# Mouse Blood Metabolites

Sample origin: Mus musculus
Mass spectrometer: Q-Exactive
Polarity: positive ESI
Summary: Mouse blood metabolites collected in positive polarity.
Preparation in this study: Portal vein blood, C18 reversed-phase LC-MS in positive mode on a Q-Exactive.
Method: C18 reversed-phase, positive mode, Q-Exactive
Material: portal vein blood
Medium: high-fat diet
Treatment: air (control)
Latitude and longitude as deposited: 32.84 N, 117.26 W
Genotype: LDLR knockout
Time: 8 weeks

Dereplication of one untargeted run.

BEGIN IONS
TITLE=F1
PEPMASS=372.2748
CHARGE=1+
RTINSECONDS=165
81.0700 40 C6H9+
91.0543 62 C7H7+
93.0699 48 C7H9+
105.0701 36 C8H9+
117.0702 44 C9H9+
133.1015 90 C10H13+
143.0860 37 C11H11+
161.0962 100 C11H13O+
179.1066 43 C11H15O2+
301.2155 54 C20H29O2+ loss of H9NO3
END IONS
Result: Ion C20H38NO5+, likely [M+NH4]+ of C20H34O5; structure open.

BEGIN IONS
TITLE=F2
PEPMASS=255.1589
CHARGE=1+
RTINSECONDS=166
71.0865 9 C5H11+
95.0855 10 C7H11+
135.0809 19 C9H11O+
165.1277 24 C11H17O+ loss of C3H6O3
181.0862 53 C10H13O3+ loss of C4H10O
195.1412 22
209.1541 19 C13H21O2+ loss of CH2O2
219.1413 9
237.1485 100 C14H21O3+ loss of H2O
238.1519 19
END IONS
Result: Composition C14H23O4+; not identified further.

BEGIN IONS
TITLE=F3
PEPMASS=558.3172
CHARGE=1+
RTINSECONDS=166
57.0340 8 C3H5O+
59.0496 100 C3H7O+
86.0965 19 C5H12N+
104.1070 60 C5H14NO+
117.0911 38 C6H13O2+
146.9823 7 C2H5NaO4P+
175.1329 14 C9H19O3+
184.0737 99
499.2412 5 C23H41NaO8P+ loss of C3H9N
540.3104 6
END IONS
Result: Composition C26H50NNaO8P+; not identified further. Another ion of the same compound would help confirm this.

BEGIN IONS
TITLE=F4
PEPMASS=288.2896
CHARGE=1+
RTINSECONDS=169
57.0703 10 C4H9+
70.0658 2
71.0865 6 C5H11+
85.1021 4 C6H13+
88.0767 11
90.9777 3
106.0864 24
122.0828 3
242.2478 8 C15H32NO+ loss of C2H6O
288.2892 100 precursor
END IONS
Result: Composition C17H38NO2+; not identified further.

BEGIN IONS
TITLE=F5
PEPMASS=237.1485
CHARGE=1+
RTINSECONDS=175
81.0707 9 C6H9+
95.0866 10 C7H11+
109.1024 9
135.0807 12 C9H11O+
172.9548 9
191.1459 9
193.1613 7
195.1384 71 C12H19O2+ loss of C2H2O
196.1449 11
237.1484 100 precursor
END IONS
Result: Composition C14H21O3+; not identified further.

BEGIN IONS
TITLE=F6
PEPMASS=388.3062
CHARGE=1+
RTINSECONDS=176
60.0812 13 C3H10N+
85.0286 100 C4H5O2+
86.0328 5
145.0516 7
293.0976 5
388.3064 61 precursor
END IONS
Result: Lipid: CAR 14:0;O (C21H41NO5, [M+H]+).

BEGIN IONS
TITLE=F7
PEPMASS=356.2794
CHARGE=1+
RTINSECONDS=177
60.0813 9 C3H10N+
85.0285 100 C4H5O2+
86.0327 4
135.1186 5
297.2109 7
356.2803 40 precursor
END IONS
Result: Composition C20H38NO4+; not identified further.

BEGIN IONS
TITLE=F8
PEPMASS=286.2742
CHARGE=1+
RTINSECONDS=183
81.0702 5
100.0758 15
268.2358 7
268.2632 100 C17H34NO+ loss of H2O
269.2663 27
286.2744 22 precursor
END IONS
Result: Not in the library, but it fragments like 1-desoxymethylsphinganine (m17:0) (CCCCCCCCCCCCCCCC(O)CN) offset by +13.9793 = +O -H2. 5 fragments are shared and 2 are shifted. Likely C17H35NO2, observed as [M+H]+. Suggests CH2 oxidized to a carbonyl. The scaffold is a hypothesis.

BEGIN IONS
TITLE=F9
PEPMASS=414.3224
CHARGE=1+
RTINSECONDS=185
60.0812 13 C3H10N+
69.0707 5 C5H9+
81.0707 6 C6H9+
85.0285 100 C4H5O2+
86.0327 5
95.0856 8 C7H11+
119.0857 44 C9H11+
144.1032 4
145.0515 6
414.3218 67 precursor
END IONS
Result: acylcarnitine; CAR 16:1;O; C23H43NO5; [M+H]+.

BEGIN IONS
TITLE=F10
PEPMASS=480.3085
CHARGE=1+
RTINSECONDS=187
86.0974 13 C5H12N+
104.1071 50 C5H14NO+
125.0000 6 C2H6O4P+
184.0737 100 C5H15NO4P+
185.0773 6
480.3083 7 precursor
END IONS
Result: [M+H]+ of LPC 15:1, C23H46NO7P (rule-based lipid annotation). The chain is known only by its carbons and double bonds.

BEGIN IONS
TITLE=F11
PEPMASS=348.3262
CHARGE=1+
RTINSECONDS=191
130.1593 11 C8H20N+
219.1745 100 C15H23O+
220.1779 20
END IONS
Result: Composition C23H42NO+; not identified further.

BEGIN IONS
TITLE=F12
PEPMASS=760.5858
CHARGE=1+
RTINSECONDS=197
86.0965 11 C5H12N+
104.1070 11 C5H14NO+
125.0000 4 C2H6O4P+
184.0736 100 C5H15NO4P+
185.0771 6
END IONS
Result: Fragments are those of a phosphatidylcholine. Mass fits PC 34:1, C42H82NO8P, as [M+H]+.

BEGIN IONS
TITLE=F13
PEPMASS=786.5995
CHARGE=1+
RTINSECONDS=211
86.0965 11 C5H12N+
104.1070 11 C5H14NO+
184.0735 100 C5H15NO4P+
185.0771 5
END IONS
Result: phosphatidylcholine; PC 36:2; C44H84NO8P; [M+H]+. Sum composition; the individual chains are not resolved.

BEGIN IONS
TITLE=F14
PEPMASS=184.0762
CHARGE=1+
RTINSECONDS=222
60.0812 11 C3H10N+
84.9597 4
86.0964 48 C5H12N+ loss of H3PO4
113.9638 8
116.9720 3
117.9796 8
121.9663 3
125.0000 33 C2H6O4P+ loss of C3H9N
131.9761 5
184.0735 100 precursor
END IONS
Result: Composition C5H15NO4P+; not identified further. May be an in-source fragment.

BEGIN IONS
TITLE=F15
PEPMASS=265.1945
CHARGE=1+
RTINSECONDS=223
93.0708 7 C7H9+
98.9842 31
107.0856 7 C8H11+
171.1169 12 C13H15+ loss of C7H10
181.1014 12 C14H13+ loss of C6H12
183.1172 20 C14H15+ loss of C6H10
197.1326 7 C15H17+ loss of C5H8
223.1480 54 C17H19+ loss of C3H6
224.1516 11
265.1947 100 precursor
END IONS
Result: Composition C20H25+; not identified further.

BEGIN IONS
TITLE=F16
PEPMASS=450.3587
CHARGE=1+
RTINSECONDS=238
60.0812 19 C3H10N+
67.0550 10 C5H7+
81.0701 16 C6H9+
85.0285 100 C4H5O2+
95.0863 9 C7H11+
121.1028 9
280.3040 19
298.3144 10
434.3124 9
450.3582 67 precursor
END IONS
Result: Composition C27H48NO4+; not identified further.

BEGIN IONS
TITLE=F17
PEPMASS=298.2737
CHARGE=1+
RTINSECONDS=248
62.0605 100 C2H8NO+
67.0545 25 C5H7+
69.0702 38 C5H9+
81.0701 47 C6H9+
83.0857 36 C6H11+
95.0855 42 C7H11+
97.1014 30 C7H13+
109.1013 32 C8H13+
245.2256 23 C18H29+ loss of 2 H2O + NH3
298.2741 23 precursor
END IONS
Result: Level 3: NAE 16:1 | C18H35NO2 | [M+H]+.

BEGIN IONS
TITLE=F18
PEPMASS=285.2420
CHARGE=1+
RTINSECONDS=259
57.0339 20 C3H5O+
57.0703 73 C4H9+
69.0702 20 C5H9+
71.0858 60 C5H11+
81.0700 23 C6H9+
85.1012 37 C6H13+
95.0855 34 C7H11+
105.0711 31 C8H9+
147.0805 29
285.2418 100 precursor
END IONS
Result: Composition C17H33O3+; not identified further.

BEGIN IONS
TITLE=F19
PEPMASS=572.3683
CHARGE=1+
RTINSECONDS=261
86.0965 16 C5H12N+
104.1070 100 C5H14NO+
105.1103 6
146.9819 17 C2H5NaO4P+
513.2958 24 C25H47NaO7P+ loss of C3H9N
514.2990 8
572.3683 7 precursor
END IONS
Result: Composition C28H56NNaO7P+; not identified further.

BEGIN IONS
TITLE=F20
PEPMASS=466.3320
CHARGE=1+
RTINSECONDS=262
84.0817 7 C5H10N+
104.1079 7 C5H14NO+
155.0122 8
184.0736 12 C5H15NO4P+
294.3148 100 C20H40N+
295.3178 29
312.3249 43 C20H42NO+
313.3292 15
448.3175 19 C23H47NO5P+ loss of H2O
466.3297 27 precursor
END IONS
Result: Ion C23H49NO6P+, likely [M+H]+ of C23H48NO6P; structure open.
Candidates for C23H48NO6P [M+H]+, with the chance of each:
  0.09 CCCCCCCCC=CCCCCCCCCNCCOP(=O)(O)OCC(O)CO (in silico)
  0.91 not listed
